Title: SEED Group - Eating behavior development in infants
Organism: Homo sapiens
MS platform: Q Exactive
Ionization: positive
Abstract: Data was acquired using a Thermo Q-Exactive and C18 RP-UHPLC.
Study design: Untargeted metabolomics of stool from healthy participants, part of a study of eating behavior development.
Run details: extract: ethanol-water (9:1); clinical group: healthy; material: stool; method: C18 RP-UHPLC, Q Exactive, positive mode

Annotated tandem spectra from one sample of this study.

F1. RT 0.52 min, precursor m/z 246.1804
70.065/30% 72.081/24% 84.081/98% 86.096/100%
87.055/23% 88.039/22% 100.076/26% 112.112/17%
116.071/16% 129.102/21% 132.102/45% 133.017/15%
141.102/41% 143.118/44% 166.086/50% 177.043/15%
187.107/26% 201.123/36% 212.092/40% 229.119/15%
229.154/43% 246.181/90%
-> Likely formula C11H23N3O3 ([M+H]+, ion C11H24N3O3+).
Peaks: 70.065 C4H8N+; 72.081 C4H10N+; 84.081 C5H10N+; 86.096 C5H12N+; 87.055 C3H7N2O+; 88.039 C3H6NO2+; 100.076 C5H10NO+; 112.112 C7H14N+; 116.071 C5H10NO2+; 129.102 C6H13N2O+; 132.102 C6H14NO2+; 141.102 C7H13N2O+; 143.118 C7H15N2O+; 187.107 C8H15N2O3+ loss of C3H9N; 201.123 C9H17N2O3+ loss of C2H7N; 229.154 C11H21N2O3+ loss of NH3; 246.181 C11H24N3O3+ precursor
Ranked candidates for C11H23N3O3 [M+H]+: N8-succinylspermidine, NCCCNCCCCNC(=O)CCC(=O)O 0.13; something else 0.87

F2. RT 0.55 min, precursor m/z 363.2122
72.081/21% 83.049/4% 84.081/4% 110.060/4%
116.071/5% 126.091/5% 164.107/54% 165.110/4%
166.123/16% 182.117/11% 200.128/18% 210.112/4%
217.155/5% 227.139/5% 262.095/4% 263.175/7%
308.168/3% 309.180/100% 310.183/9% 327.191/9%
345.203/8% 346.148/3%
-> Likely formula C16H30N2O7 ([M+H]+, ion C16H31N2O7+).
Peaks: 72.081 C4H10N+; 83.049 C5H7O+; 116.071 C5H10NO2+; 126.091 C7H12NO+; 164.107 C10H14NO+; 166.123 C10H16NO+; 182.117 C10H16NO2+; 200.128 C10H18NO3+; 217.155 C10H21N2O3+; 227.139 C11H19N2O3+; 263.175 C15H23N2O2+; 309.180 C16H25N2O4+ loss of 3 H2O; 327.191 C16H27N2O5+ loss of 2 H2O; 345.203 C16H29N2O6+ loss of H2O
Ranked candidates for C16H30N2O7 [M+H]+: CC(C)C(NC(=O)C(NCC1(O)OCCC(O)C1O)C(C)C)C(=O)O (in silico) 0.11; CC(C)C(NC(=O)C(NCC(=O)C(O)C(O)C(C)O)C(C)C)C(=O)O (in silico) 0.03; something else 0.86

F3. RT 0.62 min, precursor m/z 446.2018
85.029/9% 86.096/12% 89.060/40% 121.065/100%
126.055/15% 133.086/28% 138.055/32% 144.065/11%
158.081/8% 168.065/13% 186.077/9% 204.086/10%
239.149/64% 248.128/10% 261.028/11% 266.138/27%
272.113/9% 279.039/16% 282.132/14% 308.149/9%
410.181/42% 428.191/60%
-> Composition C20H32NO10+; not identified further.
Peaks: 85.029 C4H5O2+; 86.096 C5H12N+; 89.060 C4H9O2+; 121.065 C8H9O+; 126.055 C6H8NO2+; 138.055 C7H8NO2+; 144.065 C6H10NO3+; 158.081 C7H12NO3+; 168.065 C8H10NO3+; 186.077 C8H12NO4+; 204.086 C8H14NO5+; 239.149 C10H23O6+; 248.128 C14H18NO3+; 266.138 C14H20NO4+; 272.113 C12H18NO6+; 282.132 C14H20NO5+; 308.149 C16H22NO5+; 410.181 C20H28NO8+ loss of 2 H2O; 428.191 C20H30NO9+ loss of H2O

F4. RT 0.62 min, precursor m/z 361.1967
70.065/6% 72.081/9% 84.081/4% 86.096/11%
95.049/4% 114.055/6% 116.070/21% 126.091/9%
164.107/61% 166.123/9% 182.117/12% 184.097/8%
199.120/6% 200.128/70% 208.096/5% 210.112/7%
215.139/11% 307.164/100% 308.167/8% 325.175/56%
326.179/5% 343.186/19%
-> Ion formula probably C16H29N2O7+.
Peaks: 70.065 C4H8N+; 72.081 C4H10N+; 84.081 C5H10N+; 86.096 C5H12N+; 95.049 C6H7O+; 114.055 C5H8NO2+; 116.070 C5H10NO2+; 126.091 C7H12NO+; 164.107 C10H14NO+; 166.123 C10H16NO+; 182.117 C10H16NO2+; 184.097 C9H14NO3+; 200.128 C10H18NO3+; 210.112 C11H16NO3+; 215.139 C10H19N2O3+; 307.164 C16H23N2O4+ loss of 3 H2O; 325.175 C16H25N2O5+ loss of 2 H2O; 343.186 C16H27N2O6+ loss of H2O

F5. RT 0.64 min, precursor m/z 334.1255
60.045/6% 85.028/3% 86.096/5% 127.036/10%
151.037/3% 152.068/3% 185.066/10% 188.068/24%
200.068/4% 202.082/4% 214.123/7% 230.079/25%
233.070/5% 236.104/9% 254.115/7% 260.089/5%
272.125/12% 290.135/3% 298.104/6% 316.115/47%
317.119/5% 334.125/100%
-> Likely formula C15H21NO6 ([M+Na]+, ion C15H21NNaO6+).
Peaks: 60.045 C2H6NO+; 85.028 C4H5O2+; 86.096 C5H12N+; 127.036 C4H8NaO3+; 151.037 C6H8NaO3+; 152.068 C6H11NNaO2+; 188.068 C9H11NNaO2+; 200.068 C10H11NNaO2+; 214.123 C14H16NO+; 230.079 C11H13NNaO3+; 254.115 C14H17NNaO2+ loss of CH4O4; 260.089 C12H15NNaO4+ loss of C3H6O2; 272.125 C14H19NNaO3+ loss of CH2O3; 290.135 C14H21NNaO4+ loss of CO2; 316.115 C15H19NNaO5+ loss of H2O; 334.125 C15H21NNaO6+ precursor

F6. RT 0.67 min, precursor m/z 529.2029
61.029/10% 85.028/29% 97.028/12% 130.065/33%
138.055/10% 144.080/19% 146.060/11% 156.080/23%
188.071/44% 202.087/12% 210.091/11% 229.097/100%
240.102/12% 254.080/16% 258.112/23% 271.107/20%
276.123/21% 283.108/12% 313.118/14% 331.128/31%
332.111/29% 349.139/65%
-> Likely formula C23H32N2O12 ([M+H]+, ion C23H33N2O12+).
Peaks: 61.029 C2H5O2+; 85.028 C4H5O2+; 97.028 C5H5O2+; 130.065 C9H8N+; 138.055 C7H8NO2+; 144.080 C10H10N+; 146.060 C9H8NO+; 156.080 C11H10N+; 188.071 C11H10NO2+; 202.087 C12H12NO2+; 210.091 C14H12NO+; 229.097 C13H13N2O2+; 240.102 C15H14NO2+; 254.080 C15H12NO3+; 258.112 C15H16NO3+; 271.107 C15H15N2O3+; 276.123 C15H18NO4+; 283.108 C16H15N2O3+; 331.128 C17H19N2O5+; 332.111 C17H18NO6+; 349.139 C17H21N2O6+

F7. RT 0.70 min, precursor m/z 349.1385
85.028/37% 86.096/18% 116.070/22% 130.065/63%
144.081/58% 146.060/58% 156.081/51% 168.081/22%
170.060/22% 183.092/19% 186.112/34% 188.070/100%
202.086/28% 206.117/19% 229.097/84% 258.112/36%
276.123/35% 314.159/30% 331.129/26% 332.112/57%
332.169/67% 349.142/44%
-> Composition C17H21N2O6+; not identified further. Possibly an in-source product of F6.
Peaks: 85.028 C4H5O2+; 86.096 C5H12N+; 116.070 C5H10NO2+; 130.065 C9H8N+; 144.081 C10H10N+; 146.060 C9H8NO+; 156.081 C11H10N+; 168.081 C12H10N+; 170.060 C11H8NO+; 183.092 C12H11N2+; 186.112 C9H16NO3+; 188.070 C11H10NO2+; 202.086 C12H12NO2+; 206.117 C12H16NO2+; 229.097 C13H13N2O2+; 258.112 C15H16NO3+ loss of C2H5NO3; 276.123 C15H18NO4+ loss of C2H3NO2; 331.129 C17H19N2O5+ loss of H2O; 332.112 C17H18NO6+ loss of NH3; 349.142 C17H21N2O6+ precursor

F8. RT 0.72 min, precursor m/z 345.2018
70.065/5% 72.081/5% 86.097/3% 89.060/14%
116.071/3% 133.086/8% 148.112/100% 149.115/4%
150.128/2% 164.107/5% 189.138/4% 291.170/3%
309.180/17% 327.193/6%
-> Ion formula probably C16H29N2O6+.
Peaks: 70.065 C4H8N+; 72.081 C4H10N+; 89.060 C4H9O2+; 148.112 C10H14N+; 164.107 C10H14NO+; 309.180 C16H25N2O4+ loss of 2 H2O; 327.193 C16H27N2O5+ loss of H2O

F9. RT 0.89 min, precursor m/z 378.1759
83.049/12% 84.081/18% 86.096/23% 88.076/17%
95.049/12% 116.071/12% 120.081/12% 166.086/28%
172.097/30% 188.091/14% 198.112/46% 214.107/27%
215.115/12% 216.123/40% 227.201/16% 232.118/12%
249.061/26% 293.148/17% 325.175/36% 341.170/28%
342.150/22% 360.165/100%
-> Ion formula probably C16H28NO9+.
Peaks: 83.049 C5H7O+; 84.081 C5H10N+; 86.096 C5H12N+; 88.076 C4H10NO+; 95.049 C6H7O+; 116.071 C5H10NO2+; 120.081 C8H10N+; 166.086 C9H12NO2+; 172.097 C8H14NO3+; 188.091 C8H14NO4+; 198.112 C10H16NO3+; 214.107 C10H16NO4+; 216.123 C10H18NO4+; 227.201 C14H27O2+; 232.118 C10H18NO5+; 249.061 C9H13O8+; 360.165 C16H26NO8+ loss of H2O

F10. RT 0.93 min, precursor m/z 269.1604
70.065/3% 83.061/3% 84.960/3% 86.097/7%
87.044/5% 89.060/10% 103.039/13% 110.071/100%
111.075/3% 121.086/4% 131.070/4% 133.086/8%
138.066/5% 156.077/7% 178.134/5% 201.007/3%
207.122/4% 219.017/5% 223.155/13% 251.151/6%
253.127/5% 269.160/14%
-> Likely formula C12H20N4O3 ([M+H]+, ion C12H21N4O3+). Class: Carboxylic acids and derivatives.
Peaks: 86.097 C5H12N+; 87.044 C4H7O2+; 103.039 C4H7O3+; 110.071 C5H8N3+; 121.086 C5H13O3+; 138.066 C6H8N3O+; 156.077 C6H10N3O2+; 178.134 C10H16N3+ loss of C2H5NO3; 223.155 C11H19N4O+ loss of CH2O2; 251.151 C12H19N4O2+ loss of H2O; 269.160 C12H21N4O3+ precursor

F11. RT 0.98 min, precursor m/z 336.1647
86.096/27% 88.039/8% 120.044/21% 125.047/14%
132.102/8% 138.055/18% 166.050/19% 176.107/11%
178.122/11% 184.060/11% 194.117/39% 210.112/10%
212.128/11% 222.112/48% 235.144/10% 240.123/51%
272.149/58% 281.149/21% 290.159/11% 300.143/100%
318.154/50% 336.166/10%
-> Likely formula C14H25NO8 ([M+H]+, ion C14H26NO8+).
Peaks: 86.096 C5H12N+; 88.039 C3H6NO2+; 120.044 C7H6NO+; 125.047 C6H7NO2+•; 132.102 C6H14NO2+; 138.055 C7H8NO2+; 166.050 C8H8NO3+; 176.107 C11H14NO+; 178.122 C11H16NO+; 184.060 C8H10NO4+; 194.117 C11H16NO2+; 210.112 C11H16NO3+; 212.128 C11H18NO3+; 222.112 C12H16NO3+; 240.123 C12H18NO4+ loss of C2H8O4; 272.149 C13H22NO5+ loss of CH2O2 + H2O; 290.159 C13H24NO6+ loss of CH2O2; 300.143 C14H22NO6+ loss of 2 H2O; 318.154 C14H24NO7+ loss of H2O; 336.166 C14H26NO8+ precursor

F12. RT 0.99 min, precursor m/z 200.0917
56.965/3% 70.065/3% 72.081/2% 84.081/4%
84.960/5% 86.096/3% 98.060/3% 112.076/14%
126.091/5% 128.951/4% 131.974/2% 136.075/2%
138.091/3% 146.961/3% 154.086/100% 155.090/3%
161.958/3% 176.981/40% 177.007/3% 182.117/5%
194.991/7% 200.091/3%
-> Composition C9H14NO4+; not identified further.
Peaks: 112.076 C6H10NO+ loss of C3H4O3; 126.091 C7H12NO+ loss of C2H2O3; 154.086 C8H12NO2+ loss of CH2O2; 200.091 C9H14NO4+ precursor
Ranked candidates for C9H13NO4 [M+H]+: 1-(2-oxopropanoyl)piperidine-2-carboxylic acid, CC(=O)C(=O)N1CCCCC1C(=O)O 0.33; 1-(2-oxobutanoyl)pyrrolidine-2-carboxylic acid, CCC(=O)C(=O)N1CCCC1C(=O)O 0.05; something else 0.62
